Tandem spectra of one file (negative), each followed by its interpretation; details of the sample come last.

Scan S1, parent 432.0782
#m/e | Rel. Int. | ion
61.988 | 1000 | 
125.024 | 33 | 
175.025 | 95 | C6H7O6-
Annotation: Precursor ion composition C16H18NO13-; no structure assigned. Collision energy 27.5.

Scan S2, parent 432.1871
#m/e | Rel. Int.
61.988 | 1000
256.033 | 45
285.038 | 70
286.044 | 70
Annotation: No confident match or formula. Collision energy 27.5.

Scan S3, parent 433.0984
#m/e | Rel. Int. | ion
59.014 | 129 | C2H3O2-
137.024 | 163 | C7H5O3-
138.032 | 505 | C7H6O3-•
166.027 | 195 | C8H6O4-•
167.035 | 169 | C8H7O4-
170.022 | 221 | C7H6O5-•
182.022 | 126 | C8H6O5-•
183.030 | 111 | C8H7O5-
194.022 | 673 | C9H6O5-•
195.029 | 121 | 
345.082 | 142 | C14H17O10- loss of C3H4O3
357.082 | 310 | C15H17O10- loss of C2H4O3
401.072 | 1000 | C16H17O12- loss of CH4O
433.100 | 116 | C17H21O13- precursor
Annotation: Best ion formula, uncertain: C17H21O13-. Collision energy 27.5.

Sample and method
Species named by the depositors: Pleuropterus multiflorus
Acquired on: Q Exactive
Title: Reference metabolome of Pleuropterus multiflorus, several tissues, redundant spectra removed
